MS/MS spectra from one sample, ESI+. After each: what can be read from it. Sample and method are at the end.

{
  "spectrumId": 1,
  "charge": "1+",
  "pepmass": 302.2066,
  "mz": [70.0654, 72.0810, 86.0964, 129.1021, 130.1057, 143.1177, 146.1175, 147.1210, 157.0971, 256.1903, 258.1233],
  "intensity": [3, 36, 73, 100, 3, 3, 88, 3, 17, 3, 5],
  "annotation": ["", "C4H10N+", "C5H12N+", "C6H13N2O+ (loss of C8H15NO3)", "", "", "C7H16NO2+ (loss of C7H12N2O2)", "", "C7H13N2O2+ (loss of C7H15NO2)", "", ""]
}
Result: C14H28N3O4+; most likely C14H27N3O4 as [M+H]+. No structure assigned. (p = 0.97). RT 124 s.

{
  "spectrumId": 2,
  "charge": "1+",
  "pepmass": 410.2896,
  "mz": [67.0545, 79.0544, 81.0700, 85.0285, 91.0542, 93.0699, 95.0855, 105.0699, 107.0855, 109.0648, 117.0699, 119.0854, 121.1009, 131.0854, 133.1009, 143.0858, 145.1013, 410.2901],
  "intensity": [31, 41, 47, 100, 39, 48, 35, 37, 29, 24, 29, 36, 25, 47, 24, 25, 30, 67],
  "annotation": ["C5H7+", "C6H7+", "C6H9+", "C4H5O2+", "C7H7+", "C7H9+", "C7H11+", "C8H9+", "C8H11+", "C7H9O+", "C9H9+", "C9H11+", "C9H13+", "C10H11+", "C10H13+", "C11H11+", "C11H13+", "C23H40NO5+ precursor"]
}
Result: Lipid: CAR 16:3;O (C23H39NO5, [M+H]+). Only the carbons, unsaturation and extra oxygens of the chain are known. RT 204 s.

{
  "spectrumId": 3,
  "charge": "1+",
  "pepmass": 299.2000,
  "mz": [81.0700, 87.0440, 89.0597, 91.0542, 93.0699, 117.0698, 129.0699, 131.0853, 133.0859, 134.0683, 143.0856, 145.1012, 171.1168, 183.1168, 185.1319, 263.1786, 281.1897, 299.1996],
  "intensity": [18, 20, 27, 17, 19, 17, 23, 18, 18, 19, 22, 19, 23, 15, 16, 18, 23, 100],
  "annotation": ["C6H9+", "C4H7O2+", "", "C7H7+", "C7H9+", "C9H9+ (loss of C11H18O2)", "C10H9+ (loss of C10H18O2)", "C10H11+ (loss of C10H16O2)", "", "", "C11H11+ (loss of C9H16O2)", "C11H13+ (loss of C9H14O2)", "C13H15+ (loss of C7H12O2)", "C14H15+ (loss of C6H12O2)", "C14H17+ (loss of C6H10O2)", "C20H23+ (loss of 2 H2O)", "C20H25O+ (loss of H2O)", "C20H27O2+ precursor"]
}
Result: Composition C20H27O2+; not identified further. (p = 1.00). RT 219 s.

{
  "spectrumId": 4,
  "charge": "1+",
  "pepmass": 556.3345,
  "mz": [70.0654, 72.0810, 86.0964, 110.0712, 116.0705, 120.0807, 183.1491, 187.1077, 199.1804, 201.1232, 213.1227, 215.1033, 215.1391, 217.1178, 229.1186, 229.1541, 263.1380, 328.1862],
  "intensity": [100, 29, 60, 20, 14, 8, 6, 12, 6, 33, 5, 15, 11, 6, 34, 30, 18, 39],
  "annotation": ["C4H8N+", "C4H10N+", "C5H12N+", "C5H8N3+", "C5H10NO2+", "C8H10N+", "C10H19N2O+", "C8H15N2O3+", "C11H23N2O+", "C9H17N2O3+", "C10H17N2O3+", "C9H15N2O4+", "C10H19N2O3+", "C9H17N2O4+", "C10H17N2O4+", "C11H21N2O3+", "C14H19N2O3+", "C15H26N3O5+"]
}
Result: C26H46N5O8+; most likely C26H45N5O8 as [M+H]+. No structure assigned. (p = 0.97). RT 136 s.

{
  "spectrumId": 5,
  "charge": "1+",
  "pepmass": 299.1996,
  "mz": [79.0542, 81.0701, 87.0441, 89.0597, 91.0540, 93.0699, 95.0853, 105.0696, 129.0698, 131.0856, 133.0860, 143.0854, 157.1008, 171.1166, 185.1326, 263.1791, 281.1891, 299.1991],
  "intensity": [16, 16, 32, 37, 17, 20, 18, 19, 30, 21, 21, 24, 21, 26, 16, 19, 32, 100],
  "annotation": ["C6H7+", "C6H9+", "C4H7O2+", "", "C7H7+", "C7H9+", "C7H11+", "C8H9+ (loss of C12H18O2)", "C10H9+ (loss of C10H18O2)", "C10H11+ (loss of C10H16O2)", "", "C11H11+ (loss of C9H16O2)", "C12H13+ (loss of C8H14O2)", "C13H15+ (loss of C7H12O2)", "C14H17+ (loss of C6H10O2)", "C20H23+ (loss of 2 H2O)", "C20H25O+ (loss of H2O)", "C20H27O2+ precursor"]
}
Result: Composition C20H27O2+; not identified further. (p = 1.00). RT 197 s.

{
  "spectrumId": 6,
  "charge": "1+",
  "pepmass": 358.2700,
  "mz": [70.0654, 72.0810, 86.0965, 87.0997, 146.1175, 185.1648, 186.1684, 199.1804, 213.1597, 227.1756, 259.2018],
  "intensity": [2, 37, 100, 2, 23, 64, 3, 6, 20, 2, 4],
  "annotation": ["", "C4H10N+", "C5H12N+", "", "C7H16NO2+", "C10H21N2O+ (loss of C8H15NO3)", "", "C11H23N2O+ (loss of C7H13NO3)", "C11H21N2O2+ (loss of C7H15NO2)", "", ""]
}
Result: C18H36N3O4+; most likely C18H35N3O4 as [M+H]+. No structure assigned. Class: Polypeptides. (p = 0.99). RT 148 s.

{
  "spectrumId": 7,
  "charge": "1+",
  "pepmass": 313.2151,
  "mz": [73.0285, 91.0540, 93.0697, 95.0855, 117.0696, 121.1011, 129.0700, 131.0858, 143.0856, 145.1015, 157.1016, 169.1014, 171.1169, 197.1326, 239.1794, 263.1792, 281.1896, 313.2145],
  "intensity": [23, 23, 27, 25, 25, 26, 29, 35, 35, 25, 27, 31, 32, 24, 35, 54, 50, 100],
  "annotation": ["C3H5O2+", "C7H7+", "C7H9+", "C7H11+", "C9H9+ (loss of C12H20O2)", "C9H13+ (loss of C12H16O2)", "C10H9+ (loss of C11H20O2)", "C10H11+ (loss of C11H18O2)", "C11H11+ (loss of C10H18O2)", "C11H13+ (loss of C10H16O2)", "C12H13+ (loss of C9H16O2)", "C13H13+ (loss of C8H16O2)", "C13H15+ (loss of C8H14O2)", "C15H17+ (loss of C6H12O2)", "C18H23+ (loss of C3H6O2)", "C20H23+ (loss of CH6O2)", "C20H25O+ (loss of CH4O)", "C21H29O2+ precursor"]
}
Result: Composition C21H29O2+; not identified further. (p = 1.00). RT 220 s.

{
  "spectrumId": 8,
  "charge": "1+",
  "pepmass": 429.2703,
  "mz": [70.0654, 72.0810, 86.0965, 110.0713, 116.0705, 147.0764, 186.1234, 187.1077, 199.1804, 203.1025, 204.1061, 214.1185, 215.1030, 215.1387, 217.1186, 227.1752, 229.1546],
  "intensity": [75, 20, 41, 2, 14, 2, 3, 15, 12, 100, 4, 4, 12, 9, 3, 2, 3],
  "annotation": ["C4H8N+", "C4H10N+", "C5H12N+", "", "C5H10NO2+", "", "", "C8H15N2O3+", "C11H23N2O+", "C8H15N2O4+", "", "C9H16N3O3+", "C9H15N2O4+", "C10H19N2O3+", "", "", ""]
}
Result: C20H37N4O6+; most likely C20H36N4O6 as [M+H]+. No structure assigned. (p = 0.94). RT 99 s.
Structure candidates for C20H36N4O6 [M+H]+, most likely first: CC(C)CC(N)C(=O)NC(CC(C)C)C(=O)N1CCCC1C(=O)NC(CO)C(=O)O (in silico), p=0.05; CCC(C)C(NC(=O)C(N)CC(C)C)C(=O)N1CCCC1C(=O)NC(CO)C(=O)O (in silico), p=0.05; CCC(C)C(N)C(=O)NC(C(=O)N1CCCC1C(=O)NC(CO)C(=O)O)C(C)CC (in silico), p=0.03; none of these, p=0.87

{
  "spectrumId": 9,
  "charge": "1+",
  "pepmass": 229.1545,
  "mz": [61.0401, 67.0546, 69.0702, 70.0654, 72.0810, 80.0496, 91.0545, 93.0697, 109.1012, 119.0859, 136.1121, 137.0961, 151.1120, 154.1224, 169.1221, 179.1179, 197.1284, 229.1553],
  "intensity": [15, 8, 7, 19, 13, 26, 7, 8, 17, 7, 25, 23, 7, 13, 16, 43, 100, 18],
  "annotation": ["", "C5H7+ (loss of C6H14N2O3)", "C5H9+ (loss of C6H12N2O3)", "C4H8N+ (loss of C7H13NO3)", "C4H10N+ (loss of C7H11NO3)", "C5H6N+ (loss of C6H15NO3)", "C7H7+ (loss of C4H14N2O3)", "C7H9+ (loss of C4H12N2O3)", "C8H13+ (loss of C3H8N2O3)", "C9H11+ (loss of C2H10N2O3)", "C9H14N+ (loss of C2H7NO3)", "C9H13O+ (loss of C2H8N2O2)", "C10H15O+ (loss of CH6N2O2)", "C9H16NO+ (loss of C2H5NO2)", "C10H17O2+ (loss of CH4N2O)", "C10H15N2O+ (loss of CH6O2)", "C10H17N2O2+ (loss of CH4O)", "C11H21N2O3+ precursor"]
}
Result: Composition C11H21N2O3+; not identified further. (p = 1.00). RT 146 s.

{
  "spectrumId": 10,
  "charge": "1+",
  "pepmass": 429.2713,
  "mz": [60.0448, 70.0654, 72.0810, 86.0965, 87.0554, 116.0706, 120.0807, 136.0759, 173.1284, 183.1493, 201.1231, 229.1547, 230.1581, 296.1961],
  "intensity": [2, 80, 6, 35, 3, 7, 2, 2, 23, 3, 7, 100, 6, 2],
  "annotation": ["", "C4H8N+", "C4H10N+", "C5H12N+", "", "C5H10NO2+", "", "", "C8H17N2O2+", "", "C9H17N2O3+", "C11H21N2O3+", "", ""]
}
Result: C20H37N4O6+; most likely C20H36N4O6 as [M+H]+. No structure assigned. (p = 0.99). RT 126 s.
Structure candidates for C20H36N4O6 [M+H]+, most likely first: CCC(C)C(NC(=O)C1CCCN1C(=O)C(NC(=O)C(N)C(C)O)C(C)C)C(=O)O (in silico), p=0.09; CC(C)CC(NC(=O)C1CCCN1C(=O)C(NC(=O)C(N)C(C)O)C(C)C)C(=O)O (in silico), p=0.03; none of these, p=0.88

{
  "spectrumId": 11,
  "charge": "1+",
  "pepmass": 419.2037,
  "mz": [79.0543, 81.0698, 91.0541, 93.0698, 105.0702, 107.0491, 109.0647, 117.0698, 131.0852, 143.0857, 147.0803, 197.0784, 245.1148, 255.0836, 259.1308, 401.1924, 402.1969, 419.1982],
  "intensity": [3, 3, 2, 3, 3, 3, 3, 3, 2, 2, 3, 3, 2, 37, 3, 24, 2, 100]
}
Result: Unknown. RT 198 s.

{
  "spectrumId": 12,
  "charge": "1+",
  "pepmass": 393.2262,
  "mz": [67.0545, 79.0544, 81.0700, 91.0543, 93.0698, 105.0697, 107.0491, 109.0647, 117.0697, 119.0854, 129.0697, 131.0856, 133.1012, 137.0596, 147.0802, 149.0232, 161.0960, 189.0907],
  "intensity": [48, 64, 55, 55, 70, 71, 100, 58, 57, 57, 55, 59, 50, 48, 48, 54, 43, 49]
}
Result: No confident match or formula. RT 199 s.

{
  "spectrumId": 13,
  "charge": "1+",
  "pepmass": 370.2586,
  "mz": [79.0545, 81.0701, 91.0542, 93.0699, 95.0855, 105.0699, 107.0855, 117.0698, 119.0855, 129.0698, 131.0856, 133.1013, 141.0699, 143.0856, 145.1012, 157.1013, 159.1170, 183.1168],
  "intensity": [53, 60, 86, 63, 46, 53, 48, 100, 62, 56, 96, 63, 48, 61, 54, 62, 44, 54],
  "annotation": ["C6H7+", "C6H9+", "C7H7+", "C7H9+", "C7H11+", "C8H9+", "C8H11+", "C9H9+", "C9H11+", "C10H9+", "C10H11+", "C10H13+", "C11H9+", "C11H11+", "C11H13+", "C12H13+", "C12H15+", "C14H15+ (loss of C6H21NO5)"]
}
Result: Composition C20H36NO5+; not identified further. (p = 1.00). RT 186 s.

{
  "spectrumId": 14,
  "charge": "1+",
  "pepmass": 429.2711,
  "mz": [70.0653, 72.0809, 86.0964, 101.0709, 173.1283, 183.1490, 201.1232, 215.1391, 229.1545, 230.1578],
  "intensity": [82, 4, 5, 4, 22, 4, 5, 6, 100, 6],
  "annotation": ["C4H8N+", "C4H10N+", "C5H12N+", "C4H9N2O+", "C8H17N2O2+", "", "C9H17N2O3+", "C10H19N2O3+", "C11H21N2O3+", ""]
}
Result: C20H37N4O6+; most likely C20H36N4O6 as [M+H]+. No structure assigned. (p = 0.99). RT 110 s.
Structure candidates for C20H36N4O6 [M+H]+, most likely first: CCC(C)C(NC(=O)C1CCCN1C(=O)C(NC(=O)C(N)C(C)O)C(C)C)C(=O)O (in silico), p=0.09; CC(C)CC(NC(=O)C1CCCN1C(=O)C(NC(=O)C(N)C(C)O)C(C)C)C(=O)O (in silico), p=0.03; none of these, p=0.88

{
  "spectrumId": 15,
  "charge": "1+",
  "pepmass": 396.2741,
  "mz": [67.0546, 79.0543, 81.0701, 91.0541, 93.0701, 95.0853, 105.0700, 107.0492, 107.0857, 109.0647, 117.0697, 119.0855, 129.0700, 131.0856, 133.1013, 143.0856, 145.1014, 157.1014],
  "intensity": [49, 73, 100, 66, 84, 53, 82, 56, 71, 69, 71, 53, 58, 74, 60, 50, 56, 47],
  "annotation": ["C5H7+", "C6H7+", "C6H9+", "C7H7+", "C7H9+", "C7H11+", "C8H9+", "C7H7O+", "C8H11+", "C7H9O+", "C9H9+", "C9H11+", "C10H9+", "C10H11+", "C10H13+", "C11H11+", "C11H13+", "C12H13+"]
}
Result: Composition C22H38NO5+; not identified further. (p = 1.00). RT 188 s.

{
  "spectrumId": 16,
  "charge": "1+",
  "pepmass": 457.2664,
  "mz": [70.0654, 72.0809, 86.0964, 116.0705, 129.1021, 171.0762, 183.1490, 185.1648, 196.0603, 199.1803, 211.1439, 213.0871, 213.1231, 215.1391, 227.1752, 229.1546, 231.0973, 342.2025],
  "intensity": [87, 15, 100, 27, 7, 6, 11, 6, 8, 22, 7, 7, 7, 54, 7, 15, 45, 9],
  "annotation": ["C4H8N+", "C4H10N+", "C5H12N+", "C5H10NO2+", "C6H13N2O+", "C7H11N2O3+", "C10H19N2O+", "C10H21N2O+", "C9H10NO4+", "C11H23N2O+", "C11H19N2O2+", "C9H13N2O4+", "C10H17N2O3+", "C10H19N2O3+", "C12H23N2O2+", "C11H21N2O3+", "C9H15N2O5+", "C16H28N3O5+ (loss of C5H9NO2)"]
}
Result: C21H37N4O7+; most likely C21H36N4O7 as [M+H]+. No structure assigned. (p = 0.98). RT 101 s.

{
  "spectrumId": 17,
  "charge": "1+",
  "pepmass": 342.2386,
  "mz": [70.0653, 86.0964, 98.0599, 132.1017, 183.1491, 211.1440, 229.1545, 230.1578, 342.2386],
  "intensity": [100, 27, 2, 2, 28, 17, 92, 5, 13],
  "annotation": ["C4H8N+", "C5H12N+", "C5H8NO+", "C6H14NO2+", "C10H19N2O+ (loss of C7H13NO3)", "C11H19N2O2+ (loss of C6H13NO2)", "C11H21N2O3+ (loss of C6H11NO)", "", "C17H32N3O4+ precursor"]
}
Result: Level 2: diprotin A | C17H31N3O4 | [M+H]+ | CCC(C)C(N)C(=O)N1CCCC1C(=O)NC(C(=O)O)C(C)CC Regioisomers cannot be ruled out by MS2. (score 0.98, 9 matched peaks). RT 119 s.

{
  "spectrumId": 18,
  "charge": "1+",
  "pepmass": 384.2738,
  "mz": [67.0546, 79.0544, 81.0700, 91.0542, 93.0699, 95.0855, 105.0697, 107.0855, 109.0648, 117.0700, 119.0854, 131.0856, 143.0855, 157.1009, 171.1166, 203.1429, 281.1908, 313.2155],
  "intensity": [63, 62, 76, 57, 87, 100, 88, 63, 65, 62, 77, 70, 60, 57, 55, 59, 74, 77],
  "annotation": ["C5H7+", "C6H7+", "C6H9+", "C7H7+", "C7H9+", "C7H11+", "C8H9+", "C8H11+", "C7H9O+", "C9H9+", "C9H11+", "C10H11+", "C11H11+", "C12H13+", "C13H15+", "C14H19O+ (loss of C7H19NO4)", "C20H25O+ (loss of CH13NO4)", "C21H29O2+ (loss of H9NO3)"]
}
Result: C21H38NO5+; most likely C21H34O5 as [M+NH4]+. No structure assigned. (p = 0.98). RT 201 s.

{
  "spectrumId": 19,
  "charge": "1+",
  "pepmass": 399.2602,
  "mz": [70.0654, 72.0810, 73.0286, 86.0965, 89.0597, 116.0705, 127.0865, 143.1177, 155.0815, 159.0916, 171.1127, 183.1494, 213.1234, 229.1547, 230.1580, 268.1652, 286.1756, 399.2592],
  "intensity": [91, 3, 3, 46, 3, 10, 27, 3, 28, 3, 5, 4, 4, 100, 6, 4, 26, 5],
  "annotation": ["C4H8N+", "C4H10N+", "", "C5H12N+", "", "C5H10NO2+", "C6H11N2O+", "C7H15N2O+", "C7H11N2O2+", "", "", "C10H19N2O+", "", "C11H21N2O3+ (loss of C8H14N2O2)", "", "C13H22N3O3+ (loss of C6H13NO2)", "C13H24N3O4+ (loss of C6H11NO)", "C19H35N4O5+ precursor"]
}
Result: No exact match. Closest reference: diprotin A, CCC(C)C(N)C(=O)N1CCCC1C(=O)NC(C(=O)O)C(C)CC ([M+H]+ 342.2387), shifted by +57.0215 (+C2H3NO). 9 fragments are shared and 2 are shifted. Likely C19H34N4O5, observed as [M+H]+. The link is tentative. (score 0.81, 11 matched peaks). RT 121 s.

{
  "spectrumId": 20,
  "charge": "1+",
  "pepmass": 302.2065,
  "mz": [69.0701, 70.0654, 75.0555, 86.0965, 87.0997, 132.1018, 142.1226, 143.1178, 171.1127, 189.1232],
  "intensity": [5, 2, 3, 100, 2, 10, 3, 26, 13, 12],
  "annotation": ["C5H9+", "", "", "C5H12N+", "", "C6H14NO2+ (loss of C8H14N2O2)", "", "C7H15N2O+ (loss of C7H13NO3)", "C8H15N2O2+ (loss of C6H13NO2)", "C8H17N2O3+ (loss of C6H11NO)"]
}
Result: C14H28N3O4+; most likely C14H27N3O4 as [M+H]+. No structure assigned. (p = 0.98). RT 113 s.
Structure candidates for C14H27N3O4 [M+H]+, most likely first: Gly-Ile-Ile, CCC(C)C(NC(=O)C(NC(=O)CN)C(C)CC)C(=O)O, p=0.17; Gly-Leu-Ile, CCC(C)C(NC(=O)C(CC(C)C)NC(=O)CN)C(=O)O, p=0.05; Gly-Ile-Leu, CCC(C)C(NC(=O)CN)C(=O)NC(CC(C)C)C(=O)O, p=0.04; none of these, p=0.74

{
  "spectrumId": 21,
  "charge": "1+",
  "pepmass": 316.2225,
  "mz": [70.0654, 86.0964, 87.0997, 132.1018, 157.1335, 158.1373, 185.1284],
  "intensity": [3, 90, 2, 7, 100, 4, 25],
  "annotation": ["", "C5H12N+", "", "C6H14NO2+ (loss of C9H16N2O2)", "C8H17N2O+ (loss of C7H13NO3)", "", "C9H17N2O2+ (loss of C6H13NO2)"]
}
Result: C15H30N3O4+; most likely C15H29N3O4 as [M+H]+. No structure assigned. (p = 1.00). RT 113 s.
Structure candidates for C15H29N3O4 [M+H]+, most likely first: Ala-Ile-Ile, CCC(C)C(NC(=O)C(NC(=O)C(C)N)C(C)CC)C(=O)O, p=0.08; Ala-Ile-Leu, CCC(C)C(NC(=O)C(C)N)C(=O)NC(CC(C)C)C(=O)O, p=0.06; Ala-Leu-Ile, CCC(C)C(NC(=O)C(CC(C)C)NC(=O)C(C)N)C(=O)O, p=0.05; Ala-Leu-Leu, CC(C)CC(NC(=O)C(CC(C)C)NC(=O)C(C)N)C(=O)O, p=0.03; none of these, p=0.78

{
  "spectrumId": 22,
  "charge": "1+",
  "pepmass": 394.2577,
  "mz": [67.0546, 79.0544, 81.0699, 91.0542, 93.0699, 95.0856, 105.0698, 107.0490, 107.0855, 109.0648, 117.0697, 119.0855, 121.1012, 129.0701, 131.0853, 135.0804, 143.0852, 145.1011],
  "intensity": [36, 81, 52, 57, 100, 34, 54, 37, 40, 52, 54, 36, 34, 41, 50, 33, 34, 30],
  "annotation": ["C5H7+", "C6H7+", "C6H9+", "C7H7+", "C7H9+", "C7H11+", "C8H9+", "C7H7O+", "C8H11+", "C7H9O+", "C9H9+", "C9H11+", "C9H13+", "C10H9+", "C10H11+", "C9H11O+", "C11H11+", "C11H13+"]
}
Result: Level 3: related to the [M+NH4]+ ion of 2(3H)-Furanone, 5-[4-[1-(acetyloxy)-4-oxo-5-[(2Z)-2-penten-1-yl]-2-cyclopenten-1-yl]butyl]dihydro-, CCC=CCC1C(=O)C=CC1(CCCCC1CCC(=O)O1)OC(C)=O, with +C2H4 (+28.0313 Da). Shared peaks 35, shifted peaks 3. Likely C22H32O5, observed as [M+NH4]+. The formula is firmer than the structure. RT 213 s.

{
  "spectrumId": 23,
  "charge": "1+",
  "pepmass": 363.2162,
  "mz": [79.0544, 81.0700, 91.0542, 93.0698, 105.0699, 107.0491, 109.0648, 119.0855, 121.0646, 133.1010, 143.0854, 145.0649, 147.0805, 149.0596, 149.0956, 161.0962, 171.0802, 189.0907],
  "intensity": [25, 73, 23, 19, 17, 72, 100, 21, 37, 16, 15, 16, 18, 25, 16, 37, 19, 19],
  "annotation": ["C6H7+", "C6H9+", "C7H7+", "C7H9+", "C8H9+", "C7H7O+", "C7H9O+", "C9H11+", "C8H9O+", "C10H13+", "C11H11+", "C10H9O+", "C10H11O+", "C9H9O2+", "C10H13O+", "C11H13O+", "C12H11O+ (loss of C9H20O4)", "C12H13O2+ (loss of C9H18O3)"]
}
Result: C21H31O5+; most likely C21H30O5 as [M+H]+. No structure assigned. (p = 0.71). RT 189 s.

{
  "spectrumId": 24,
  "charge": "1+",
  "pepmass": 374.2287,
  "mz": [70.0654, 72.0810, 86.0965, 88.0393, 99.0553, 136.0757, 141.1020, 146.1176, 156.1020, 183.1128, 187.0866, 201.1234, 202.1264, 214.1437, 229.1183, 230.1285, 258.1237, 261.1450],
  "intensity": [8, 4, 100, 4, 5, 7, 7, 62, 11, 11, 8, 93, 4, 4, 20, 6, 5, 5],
  "annotation": ["C4H8N+", "C4H10N+", "C5H12N+", "C3H6NO2+", "C4H7N2O+", "C8H10NO+", "C7H13N2O+", "C7H16NO2+", "C8H14NO2+", "C9H15N2O2+ (loss of C8H17NO4)", "C11H11N2O+ (loss of C6H21NO5)", "C9H17N2O3+ (loss of C8H15NO3)", "", "C11H20NO3+ (loss of C6H12N2O3)", "C10H17N2O4+ (loss of C7H15NO2)", "", "C14H16N3O2+ (loss of C3H16O4)", "C11H21N2O5+ (loss of C6H11NO)"]
}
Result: C17H32N3O6+; most likely C17H31N3O6 as [M+H]+. No structure assigned. (p = 0.97). RT 139 s.

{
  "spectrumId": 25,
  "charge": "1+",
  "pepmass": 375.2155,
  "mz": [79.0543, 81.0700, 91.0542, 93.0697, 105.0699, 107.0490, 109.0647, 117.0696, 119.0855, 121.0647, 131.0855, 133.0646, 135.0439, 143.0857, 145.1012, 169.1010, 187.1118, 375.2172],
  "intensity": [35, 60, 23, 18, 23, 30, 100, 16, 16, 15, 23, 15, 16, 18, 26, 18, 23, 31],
  "annotation": ["C6H7+", "C6H9+", "C7H7+", "C7H9+", "C8H9+", "C7H7O+", "C7H9O+", "C9H9+", "C9H11+", "C8H9O+", "C10H11+", "C9H9O+", "C8H7O2+", "C11H11+", "C11H13+", "C13H13+", "C13H15O+ (loss of C9H16O4)", "C22H31O5+ precursor"]
}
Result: Composition C22H31O5+; not identified further. (p = 1.00). RT 182 s.

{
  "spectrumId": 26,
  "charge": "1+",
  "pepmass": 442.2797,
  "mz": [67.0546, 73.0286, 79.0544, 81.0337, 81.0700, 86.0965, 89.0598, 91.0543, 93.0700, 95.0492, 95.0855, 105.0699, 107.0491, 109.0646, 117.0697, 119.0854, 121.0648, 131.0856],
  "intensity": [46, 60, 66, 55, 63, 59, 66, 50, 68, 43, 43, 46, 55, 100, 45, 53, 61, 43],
  "annotation": ["C5H7+", "C3H5O2+", "C6H7+", "C5H5O+", "C6H9+", "", "C4H9O2+", "C7H7+", "C7H9+", "C6H7O+", "C7H11+", "C8H9+", "C7H7O+", "C7H9O+", "C9H9+", "C9H11+", "C8H9O+", "C10H11+"]
}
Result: Composition C23H40NO7+; not identified further. (p = 0.94). RT 170 s.

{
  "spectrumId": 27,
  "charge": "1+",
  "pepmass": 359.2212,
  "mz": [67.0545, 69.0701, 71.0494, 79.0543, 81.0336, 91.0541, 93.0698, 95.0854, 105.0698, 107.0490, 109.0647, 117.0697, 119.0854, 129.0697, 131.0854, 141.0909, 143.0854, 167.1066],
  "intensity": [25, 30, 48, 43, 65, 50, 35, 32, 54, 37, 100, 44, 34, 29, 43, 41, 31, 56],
  "annotation": ["C5H7+", "C5H9+", "C4H7O+", "C6H7+", "C5H5O+", "C7H7+", "C7H9+", "C7H11+", "C8H9+", "C7H7O+", "C7H9O+", "C9H9+", "C9H11+", "C10H9+", "C10H11+", "C8H13O2+", "C11H11+", "C10H15O2+ (loss of C12H16O2)"]
}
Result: C22H31O4+; most likely C22H30O4 as [M+H]+. No structure assigned. (p = 0.77). RT 212 s.

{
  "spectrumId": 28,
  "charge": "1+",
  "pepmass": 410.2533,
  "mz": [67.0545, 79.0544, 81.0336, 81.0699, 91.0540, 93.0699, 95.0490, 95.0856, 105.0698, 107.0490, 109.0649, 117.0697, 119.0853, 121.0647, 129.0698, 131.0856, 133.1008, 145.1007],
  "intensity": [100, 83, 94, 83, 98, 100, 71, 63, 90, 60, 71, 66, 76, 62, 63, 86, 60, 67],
  "annotation": ["C5H7+", "C6H7+", "C5H5O+", "C6H9+", "C7H7+", "C7H9+", "C6H7O+", "C7H11+", "C8H9+", "C7H7O+", "C7H9O+", "C9H9+", "C9H11+", "C8H9O+", "C10H9+", "C10H11+", "C10H13+", "C11H13+"]
}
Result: Composition C22H36NO6+; not identified further. (p = 0.98). RT 194 s.
Structure candidates for C22H32O6 [M+NH4]+, most likely first: CCC=CCC=CCC=CC=CC1CC(C(CC=CCCC(=O)O)OO)OO1, p=0.14; 11-Hydroperoxy-H4-neuroprostane, CCC=CCC=CCC=CCC(C=CC1C2CC(OO2)C1CCC(=O)O)OO, p=0.10; none of these, p=0.76

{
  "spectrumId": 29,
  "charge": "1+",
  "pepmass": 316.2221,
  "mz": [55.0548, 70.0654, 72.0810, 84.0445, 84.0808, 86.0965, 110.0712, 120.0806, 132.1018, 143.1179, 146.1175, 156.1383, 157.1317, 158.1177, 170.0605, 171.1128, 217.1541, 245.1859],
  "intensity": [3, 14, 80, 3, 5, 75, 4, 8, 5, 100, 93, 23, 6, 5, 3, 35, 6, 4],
  "annotation": ["", "C4H8N+", "C4H10N+", "", "C5H10N+", "C5H12N+", "C5H8N3+", "C8H10N+ (loss of C7H20N2O4)", "C6H14NO2+ (loss of C9H16N2O2)", "C7H15N2O+ (loss of C8H15NO3)", "C7H16NO2+ (loss of C8H14N2O2)", "C9H18NO+ (loss of C6H12N2O3)", "", "C8H16NO2+ (loss of C7H14N2O2)", "", "C8H15N2O2+ (loss of C7H15NO2)", "C10H21N2O3+ (loss of C5H9NO)", ""]
}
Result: C15H30N3O4+; most likely C15H29N3O4 as [M+H]+. No structure assigned. (p = 0.94). RT 126 s.

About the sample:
Source given for the study: environmental samples
Mass spectrometer: Q Exactive
Preparation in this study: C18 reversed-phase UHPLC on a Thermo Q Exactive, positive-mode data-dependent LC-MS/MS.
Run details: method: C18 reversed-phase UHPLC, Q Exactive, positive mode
Project: EMP 500 Metabolomics
Keywords: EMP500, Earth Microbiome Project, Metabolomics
